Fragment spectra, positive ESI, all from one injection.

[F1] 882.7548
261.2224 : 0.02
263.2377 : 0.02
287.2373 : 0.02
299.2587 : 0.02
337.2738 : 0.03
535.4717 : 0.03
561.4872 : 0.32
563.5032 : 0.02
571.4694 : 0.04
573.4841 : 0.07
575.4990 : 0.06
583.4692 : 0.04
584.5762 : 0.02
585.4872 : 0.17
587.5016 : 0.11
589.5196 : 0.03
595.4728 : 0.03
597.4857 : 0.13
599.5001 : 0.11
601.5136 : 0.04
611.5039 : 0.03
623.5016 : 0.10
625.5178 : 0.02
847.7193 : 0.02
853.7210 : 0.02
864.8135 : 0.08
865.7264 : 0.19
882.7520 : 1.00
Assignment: [M+NH4]+ of TG 53:6, C56H96O6 (rule-based lipid annotation). Sum composition; the individual chains are not resolved. Eluted at 9.9 min.
Annotated peaks: 261.2224: C18H29O+; 263.2377: C18H31O+; 287.2373: C20H31O+; 299.2587: C18H35O3+; 337.2738: C21H37O3+; 535.4717: C34H63O4+; 561.4872: C36H65O4+; 563.5032: C36H67O4+; 571.4694: C37H63O4+; 583.4692: C38H63O4+; 584.5762: C40H74NO+; 585.4872: C38H65O4+; 587.5016: C38H67O4+; 589.5196: C38H69O4+; 595.4728: C39H63O4+; 597.4857: C39H65O4+; 611.5039: C40H67O4+; 623.5016: C41H67O4+; 625.5178: C41H69O4+; 847.7193: C56H95O5+ (H2O + NH3 lost); 865.7264: C56H97O6+ (NH3 lost); 882.7520: precursor

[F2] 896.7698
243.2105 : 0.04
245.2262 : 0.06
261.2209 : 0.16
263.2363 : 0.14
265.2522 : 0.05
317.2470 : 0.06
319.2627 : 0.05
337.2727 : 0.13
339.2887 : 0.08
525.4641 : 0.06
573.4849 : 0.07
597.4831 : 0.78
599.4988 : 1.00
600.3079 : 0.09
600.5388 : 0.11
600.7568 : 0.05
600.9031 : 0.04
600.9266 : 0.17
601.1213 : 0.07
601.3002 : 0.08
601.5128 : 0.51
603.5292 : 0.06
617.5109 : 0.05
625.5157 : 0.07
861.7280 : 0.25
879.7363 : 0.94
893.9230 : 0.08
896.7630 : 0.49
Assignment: Level 4: C57H102NO6+. Eluted at 10.0 min.
Annotated peaks: 243.2105: C18H27+; 245.2262: C18H29+; 261.2209: C18H29O+; 263.2363: C18H31O+; 265.2522: C18H33O+; 317.2470: C21H33O2+; 319.2627: C21H35O2+; 337.2727: C21H37O3+; 339.2887: C21H39O3+; 525.4641: C36H61O2+; 600.5388: C39H70NO3+; 896.7630: precursor

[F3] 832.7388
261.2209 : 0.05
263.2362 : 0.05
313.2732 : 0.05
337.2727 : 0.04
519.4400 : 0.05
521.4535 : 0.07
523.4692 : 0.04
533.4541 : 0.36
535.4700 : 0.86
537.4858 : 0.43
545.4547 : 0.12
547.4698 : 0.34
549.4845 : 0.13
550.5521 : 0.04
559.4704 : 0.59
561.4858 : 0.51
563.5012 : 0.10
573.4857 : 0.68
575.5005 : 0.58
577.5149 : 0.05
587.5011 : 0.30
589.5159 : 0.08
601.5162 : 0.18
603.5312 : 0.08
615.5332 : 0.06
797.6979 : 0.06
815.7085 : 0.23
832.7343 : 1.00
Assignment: Lipid: TG 49:3 (C52H94O6, [M+NH4]+). Eluted at 10.0 min.
Annotated peaks: 261.2209: C18H29O+; 263.2362: C18H31O+; 313.2732: C19H37O3+; 337.2727: C21H37O3+; 519.4400: C33H59O4+; 533.4541: C34H61O4+; 535.4700: C34H63O4+; 537.4858: C34H65O4+; 545.4547: C35H61O4+; 547.4698: C35H63O4+; 559.4704: C36H63O4+; 561.4858: C36H65O4+; 563.5012: C36H67O4+; 573.4857: C37H65O4+; 587.5011: C38H67O4+; 601.5162: C39H69O4+; 615.5332: C40H71O4+; 797.6979: C52H93O5+ (H2O + NH3 lost); 815.7085: C52H95O6+ (NH3 lost); 832.7343: precursor

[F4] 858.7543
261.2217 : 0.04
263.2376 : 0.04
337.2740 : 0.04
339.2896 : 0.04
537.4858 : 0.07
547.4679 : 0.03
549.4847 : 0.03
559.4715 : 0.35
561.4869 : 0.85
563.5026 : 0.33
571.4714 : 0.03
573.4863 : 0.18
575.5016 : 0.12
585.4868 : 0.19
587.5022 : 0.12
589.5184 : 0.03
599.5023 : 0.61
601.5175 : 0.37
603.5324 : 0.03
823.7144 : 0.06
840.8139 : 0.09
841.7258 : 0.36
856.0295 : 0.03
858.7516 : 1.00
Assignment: Lipid: TG 51:4 (C54H96O6, [M+NH4]+). Eluted at 10.0 min.
Annotated peaks: 261.2217: C18H29O+; 263.2376: C18H31O+; 337.2740: C21H37O3+; 339.2896: C21H39O3+; 537.4858: C34H65O4+; 559.4715: C36H63O4+; 561.4869: C36H65O4+; 563.5026: C36H67O4+; 571.4714: C37H63O4+; 573.4863: C37H65O4+; 575.5016: C37H67O4+; 585.4868: C38H65O4+; 587.5022: C38H67O4+; 599.5023: C39H67O4+; 601.5175: C39H69O4+; 823.7144: C54H95O5+ (H2O + NH3 lost); 841.7258: C54H97O6+ (NH3 lost); 858.7516: precursor

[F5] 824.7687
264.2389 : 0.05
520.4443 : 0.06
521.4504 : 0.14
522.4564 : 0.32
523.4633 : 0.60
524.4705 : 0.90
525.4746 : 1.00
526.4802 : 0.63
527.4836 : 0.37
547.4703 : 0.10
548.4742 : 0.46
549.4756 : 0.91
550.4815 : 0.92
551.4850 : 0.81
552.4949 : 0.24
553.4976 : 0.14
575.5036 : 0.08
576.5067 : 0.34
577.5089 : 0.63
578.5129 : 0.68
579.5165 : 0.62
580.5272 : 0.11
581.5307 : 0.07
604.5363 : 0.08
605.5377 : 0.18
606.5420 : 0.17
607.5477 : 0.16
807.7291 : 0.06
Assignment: No annotation. Eluted at 10.1 min.

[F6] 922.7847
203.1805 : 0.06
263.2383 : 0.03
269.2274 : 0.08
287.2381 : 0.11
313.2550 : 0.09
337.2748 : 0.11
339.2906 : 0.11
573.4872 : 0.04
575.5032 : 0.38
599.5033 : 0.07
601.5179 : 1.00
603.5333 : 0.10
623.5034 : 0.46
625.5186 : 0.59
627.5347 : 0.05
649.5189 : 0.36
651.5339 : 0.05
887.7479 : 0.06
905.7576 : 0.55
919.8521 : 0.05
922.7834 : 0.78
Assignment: triacylglycerol; TG 56:7; C59H100O6; [M+NH4]+. Eluted at 10.1 min.
Annotated peaks: 203.1805: C15H23+; 269.2274: C20H29+; 287.2381: C20H31O+; 337.2748: C21H37O3+; 339.2906: C21H39O3+; 573.4872: C37H65O4+; 575.5032: C37H67O4+; 599.5033: C39H67O4+; 601.5179: C39H69O4+; 603.5333: C39H71O4+; 623.5034: C41H67O4+; 625.5186: C41H69O4+; 627.5347: C41H71O4+; 649.5189: C43H69O4+; 651.5339: C43H71O4+; 887.7479: C59H99O5+ (H2O + NH3 lost); 905.7576: C59H101O6+ (NH3 lost); 922.7834: precursor

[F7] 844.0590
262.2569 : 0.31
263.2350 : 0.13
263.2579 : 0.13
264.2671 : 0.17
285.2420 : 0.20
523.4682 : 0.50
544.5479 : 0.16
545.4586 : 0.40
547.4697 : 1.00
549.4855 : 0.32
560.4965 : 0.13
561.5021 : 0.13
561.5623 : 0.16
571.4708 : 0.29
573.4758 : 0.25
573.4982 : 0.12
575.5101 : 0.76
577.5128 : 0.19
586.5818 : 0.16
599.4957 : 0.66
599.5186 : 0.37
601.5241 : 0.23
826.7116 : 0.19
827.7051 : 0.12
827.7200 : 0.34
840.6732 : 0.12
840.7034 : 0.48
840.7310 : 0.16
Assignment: No annotation. Eluted at 10.1 min.

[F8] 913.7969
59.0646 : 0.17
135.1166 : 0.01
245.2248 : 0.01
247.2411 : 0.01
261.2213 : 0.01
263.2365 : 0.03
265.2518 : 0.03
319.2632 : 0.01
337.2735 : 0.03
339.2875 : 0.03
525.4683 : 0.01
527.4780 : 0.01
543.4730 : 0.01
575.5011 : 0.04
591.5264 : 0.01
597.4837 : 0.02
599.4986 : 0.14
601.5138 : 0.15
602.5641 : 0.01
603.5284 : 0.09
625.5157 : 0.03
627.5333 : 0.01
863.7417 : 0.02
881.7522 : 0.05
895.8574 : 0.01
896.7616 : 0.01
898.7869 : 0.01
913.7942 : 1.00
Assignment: Unknown. Eluted at 10.2 min.

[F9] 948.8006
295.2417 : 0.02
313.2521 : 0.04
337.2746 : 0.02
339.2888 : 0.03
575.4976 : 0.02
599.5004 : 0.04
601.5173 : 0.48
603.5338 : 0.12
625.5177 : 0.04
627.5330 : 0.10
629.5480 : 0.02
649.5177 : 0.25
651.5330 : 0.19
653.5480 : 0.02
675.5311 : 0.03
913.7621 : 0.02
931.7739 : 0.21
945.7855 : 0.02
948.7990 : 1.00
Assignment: Level 3: TG 58:8 | C61H102O6 | [M+NH4]+. Sum composition; the individual chains are not resolved. Eluted at 10.2 min.
Annotated peaks: 313.2521: C22H33O+; 339.2888: C21H39O3+; 599.5004: C39H67O4+; 601.5173: C39H69O4+; 603.5338: C39H71O4+; 625.5177: C41H69O4+; 627.5330: C41H71O4+; 649.5177: C43H69O4+; 651.5330: C43H71O4+; 653.5480: C43H73O4+; 931.7739: C61H103O6+ (NH3 lost); 948.7990: precursor

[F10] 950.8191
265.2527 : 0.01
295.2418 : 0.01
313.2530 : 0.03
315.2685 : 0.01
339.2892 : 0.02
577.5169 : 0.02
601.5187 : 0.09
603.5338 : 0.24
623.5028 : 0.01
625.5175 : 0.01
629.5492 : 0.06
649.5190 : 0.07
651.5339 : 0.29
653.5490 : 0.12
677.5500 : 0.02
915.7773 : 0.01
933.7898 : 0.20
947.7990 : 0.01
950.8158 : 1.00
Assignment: Lipid: TG 58:7 (C61H104O6, [M+NH4]+). Eluted at 10.3 min.
Annotated peaks: 313.2530: C22H33O+; 339.2892: C21H39O3+; 577.5169: C37H69O4+; 601.5187: C39H69O4+; 603.5338: C39H71O4+; 629.5492: C41H73O4+; 649.5190: C43H69O4+; 651.5339: C43H71O4+; 653.5490: C43H73O4+; 677.5500: C45H73O4+; 915.7773: C61H103O5+ (H2O + NH3 lost); 933.7898: C61H105O6+ (NH3 lost); 950.8158: precursor

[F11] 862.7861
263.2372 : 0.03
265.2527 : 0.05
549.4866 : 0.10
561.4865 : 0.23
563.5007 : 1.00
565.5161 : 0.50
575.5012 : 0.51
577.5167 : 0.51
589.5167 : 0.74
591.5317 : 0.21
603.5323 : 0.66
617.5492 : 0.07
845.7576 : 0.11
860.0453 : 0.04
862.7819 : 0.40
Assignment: triacylglycerol; TG 51:2; C54H100O6; [M+NH4]+. Eluted at 10.4 min.
Annotated peaks: 265.2527: C18H33O+; 549.4866: C35H65O4+; 561.4865: C36H65O4+; 563.5007: C36H67O4+; 575.5012: C37H67O4+; 577.5167: C37H69O4+; 589.5167: C38H69O4+; 603.5323: C39H71O4+; 617.5492: C40H73O4+; 845.7576: C54H101O6+ (NH3 lost); 862.7819: precursor

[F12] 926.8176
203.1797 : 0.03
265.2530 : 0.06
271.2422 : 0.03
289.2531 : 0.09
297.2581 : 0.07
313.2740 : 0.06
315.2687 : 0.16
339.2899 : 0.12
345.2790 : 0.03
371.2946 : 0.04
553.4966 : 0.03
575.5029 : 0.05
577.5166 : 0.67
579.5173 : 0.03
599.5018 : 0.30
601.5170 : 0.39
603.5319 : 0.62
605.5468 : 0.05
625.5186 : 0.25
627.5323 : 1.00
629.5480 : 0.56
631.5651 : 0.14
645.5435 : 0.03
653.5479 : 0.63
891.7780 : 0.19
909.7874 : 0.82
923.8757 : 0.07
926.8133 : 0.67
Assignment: Lipid: TG 56:5 (C59H104O6, [M+NH4]+). Eluted at 10.4 min.
Annotated peaks: 265.2530: C18H33O+; 289.2531: C20H33O+; 297.2581: C22H33+; 313.2740: C19H37O3+; 315.2687: C22H35O+; 339.2899: C21H39O3+; 575.5029: C37H67O4+; 577.5166: C37H69O4+; 599.5018: C39H67O4+; 601.5170: C39H69O4+; 603.5319: C39H71O4+; 625.5186: C41H69O4+; 627.5323: C41H71O4+; 629.5480: C41H73O4+; 631.5651: C41H75O4+; 653.5479: C43H73O4+; 891.7780: C59H103O5+ (H2O + NH3 lost); 909.7874: C59H105O6+ (NH3 lost); 926.8133: precursor

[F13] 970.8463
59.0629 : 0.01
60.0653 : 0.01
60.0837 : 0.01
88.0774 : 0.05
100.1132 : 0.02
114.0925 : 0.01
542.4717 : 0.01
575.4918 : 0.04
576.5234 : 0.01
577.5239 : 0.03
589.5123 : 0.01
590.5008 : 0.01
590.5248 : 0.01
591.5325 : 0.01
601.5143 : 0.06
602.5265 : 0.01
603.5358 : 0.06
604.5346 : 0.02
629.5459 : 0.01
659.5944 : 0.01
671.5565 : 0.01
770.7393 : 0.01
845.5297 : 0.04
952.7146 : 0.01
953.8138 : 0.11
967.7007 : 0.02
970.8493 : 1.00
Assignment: No annotation. Eluted at 10.4 min.

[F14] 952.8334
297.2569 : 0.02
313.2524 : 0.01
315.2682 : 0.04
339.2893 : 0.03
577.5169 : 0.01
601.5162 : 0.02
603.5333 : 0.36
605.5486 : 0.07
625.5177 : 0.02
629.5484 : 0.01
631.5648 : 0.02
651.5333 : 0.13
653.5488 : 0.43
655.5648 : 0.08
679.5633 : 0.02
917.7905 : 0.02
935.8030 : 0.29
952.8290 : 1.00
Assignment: Level 3: TG 58:6 | C61H106O6 | [M+NH4]+. Eluted at 10.5 min.
Annotated peaks: 297.2569: C22H33+; 315.2682: C22H35O+; 339.2893: C21H39O3+; 603.5333: C39H71O4+; 605.5486: C39H73O4+; 625.5177: C41H69O4+; 631.5648: C41H75O4+; 651.5333: C43H71O4+; 653.5488: C43H73O4+; 655.5648: C43H75O4+; 679.5633: C45H75O4+; 935.8030: C61H107O6+ (NH3 lost); 952.8290: precursor

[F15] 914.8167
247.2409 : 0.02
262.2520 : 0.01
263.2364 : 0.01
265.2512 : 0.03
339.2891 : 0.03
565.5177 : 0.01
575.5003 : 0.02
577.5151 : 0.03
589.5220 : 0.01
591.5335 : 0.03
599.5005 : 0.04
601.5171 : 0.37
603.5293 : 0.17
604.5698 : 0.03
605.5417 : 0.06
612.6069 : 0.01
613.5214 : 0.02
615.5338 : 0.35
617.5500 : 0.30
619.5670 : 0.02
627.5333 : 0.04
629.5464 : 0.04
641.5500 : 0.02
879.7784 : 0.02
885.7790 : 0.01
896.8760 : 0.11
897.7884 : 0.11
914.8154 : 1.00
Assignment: triacylglycerol; TG 55:4; C58H104O6; [M+NH4]+. Eluted at 10.5 min.
Annotated peaks: 247.2409: C18H31+; 339.2891: C21H39O3+; 591.5335: C38H71O4+; 599.5005: C39H67O4+; 601.5171: C39H69O4+; 604.5698: C39H74NO3+; 605.5417: C38H71NO4+•; 613.5214: C40H69O4+; 615.5338: C40H71O4+; 617.5500: C40H73O4+; 619.5670: C40H75O4+; 627.5333: C41H71O4+; 641.5500: C42H73O4+; 879.7784: C58H103O5+ (H2O + NH3 lost); 897.7884: C58H105O6+ (NH3 lost); 914.8154: precursor

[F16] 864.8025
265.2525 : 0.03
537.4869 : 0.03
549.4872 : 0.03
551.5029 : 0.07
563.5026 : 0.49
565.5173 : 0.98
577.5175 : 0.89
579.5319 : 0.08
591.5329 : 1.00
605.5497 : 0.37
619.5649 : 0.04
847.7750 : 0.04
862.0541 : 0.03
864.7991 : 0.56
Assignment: triacylglycerol; TG 51:1; C54H102O6; [M+NH4]+. Eluted at 10.6 min.
Annotated peaks: 551.5029: C35H67O4+; 563.5026: C36H67O4+; 565.5173: C36H69O4+; 577.5175: C37H69O4+; 579.5319: C37H71O4+; 591.5329: C38H71O4+; 605.5497: C39H73O4+; 864.7991: precursor

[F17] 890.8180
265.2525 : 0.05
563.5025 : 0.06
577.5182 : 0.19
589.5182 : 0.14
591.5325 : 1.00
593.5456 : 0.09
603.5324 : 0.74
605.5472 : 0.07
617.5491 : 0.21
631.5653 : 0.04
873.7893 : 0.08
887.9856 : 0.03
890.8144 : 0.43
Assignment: [M+NH4]+ of TG 53:2, C56H104O6 (rule-based lipid annotation). Eluted at 10.6 min.
Annotated peaks: 265.2525: C18H33O+; 563.5025: C36H67O4+; 577.5182: C37H69O4+; 589.5182: C38H69O4+; 591.5325: C38H71O4+; 603.5324: C39H71O4+; 617.5491: C40H73O4+; 873.7893: C56H105O6+ (NH3 lost); 890.8144: precursor

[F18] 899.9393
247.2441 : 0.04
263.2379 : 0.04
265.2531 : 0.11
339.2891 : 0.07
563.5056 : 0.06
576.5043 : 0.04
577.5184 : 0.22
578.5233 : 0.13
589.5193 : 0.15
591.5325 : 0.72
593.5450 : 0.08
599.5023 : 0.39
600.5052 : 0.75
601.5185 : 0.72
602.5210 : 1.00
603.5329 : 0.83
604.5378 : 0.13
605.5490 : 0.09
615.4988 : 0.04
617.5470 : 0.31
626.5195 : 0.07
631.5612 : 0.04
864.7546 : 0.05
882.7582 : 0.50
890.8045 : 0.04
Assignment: No confident match or formula. Eluted at 10.6 min.

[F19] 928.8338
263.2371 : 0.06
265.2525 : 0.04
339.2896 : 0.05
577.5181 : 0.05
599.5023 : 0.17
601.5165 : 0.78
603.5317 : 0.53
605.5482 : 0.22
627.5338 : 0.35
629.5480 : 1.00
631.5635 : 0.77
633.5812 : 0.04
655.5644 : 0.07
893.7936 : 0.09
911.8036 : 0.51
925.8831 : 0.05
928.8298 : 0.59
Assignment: Lipid: TG 56:4 (C59H106O6, [M+NH4]+). Eluted at 10.6 min.
Annotated peaks: 263.2371: C18H31O+; 265.2525: C18H33O+; 339.2896: C21H39O3+; 577.5181: C37H69O4+; 599.5023: C39H67O4+; 601.5165: C39H69O4+; 603.5317: C39H71O4+; 605.5482: C39H73O4+; 627.5338: C41H71O4+; 629.5480: C41H73O4+; 631.5635: C41H75O4+; 655.5644: C43H75O4+; 893.7936: C59H105O5+ (H2O + NH3 lost); 911.8036: C59H107O6+ (NH3 lost); 928.8298: precursor

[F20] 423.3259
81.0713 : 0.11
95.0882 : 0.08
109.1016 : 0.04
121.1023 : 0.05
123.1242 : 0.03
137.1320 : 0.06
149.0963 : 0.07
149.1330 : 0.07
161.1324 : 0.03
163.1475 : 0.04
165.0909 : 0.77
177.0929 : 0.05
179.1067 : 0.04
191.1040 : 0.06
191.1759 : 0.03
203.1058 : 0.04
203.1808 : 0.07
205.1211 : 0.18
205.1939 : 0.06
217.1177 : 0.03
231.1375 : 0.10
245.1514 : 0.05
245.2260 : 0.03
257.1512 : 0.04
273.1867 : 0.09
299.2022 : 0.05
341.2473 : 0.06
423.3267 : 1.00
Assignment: Ion formula C29H43O2+; adduct and structure open. (p = 1.00). Eluted at 10.6 min.
Annotated peaks: 109.1016: C8H13+; 137.1320: C10H17+; 149.0963: C10H13O+; 149.1330: C11H17+; 161.1324: C12H17+; 163.1475: C12H19+; 165.0909: C10H13O2+; 179.1067: C11H15O2+; 203.1058: C13H15O2+; 203.1808: C15H23+; 231.1375: C15H19O2+; 245.2260: C18H29+; 273.1867: C18H25O2+; 299.2022: C20H27O2+; 341.2473: C23H33O2+ (C6H10 lost); 423.3267: precursor
Ranked candidates: Vatiquinone, CC(C)=CCCC(C)=CCCC(C)=CCCC(C)(O)CCC1=C(C)C(=O)C(C)=C(C)C1=O as [M+H-H2O]+ 0.30; CC(C)=CCCC(C)=CC=CC(C)=CCCC1(C)CCc2c(C)c(O)c(C)c(C)c2O1 as [M+H]+ 0.10; something else 0.60

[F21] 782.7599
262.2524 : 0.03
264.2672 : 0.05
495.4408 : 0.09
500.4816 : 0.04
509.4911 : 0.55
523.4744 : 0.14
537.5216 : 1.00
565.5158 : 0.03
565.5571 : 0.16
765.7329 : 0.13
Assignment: Ion C49H100NO5+, likely [M+NH4]+ of C49H96O5; structure open. (p = 0.98). Eluted at 10.6 min.
Annotated peaks: 509.4911: C33H65O3+; 537.5216: C35H69O3+; 565.5571: C37H73O3+; 765.7329: C49H97O5+ (NH3 lost)

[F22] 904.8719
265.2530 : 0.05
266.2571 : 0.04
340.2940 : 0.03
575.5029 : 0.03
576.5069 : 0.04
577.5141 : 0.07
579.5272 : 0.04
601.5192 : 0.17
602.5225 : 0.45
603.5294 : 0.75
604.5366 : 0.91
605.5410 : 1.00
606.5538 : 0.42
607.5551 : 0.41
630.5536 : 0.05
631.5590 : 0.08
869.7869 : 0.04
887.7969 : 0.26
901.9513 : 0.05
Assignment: Not annotated. Eluted at 10.6 min.

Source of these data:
Organism or sample type: Homo sapiens
Run details: material: white subcutaneous adipose tissue; method: QTOF positive mode
Dataset: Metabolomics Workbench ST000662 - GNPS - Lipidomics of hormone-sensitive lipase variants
Keywords: Metabolomics Workbench, ST000662, MS analysis
Repository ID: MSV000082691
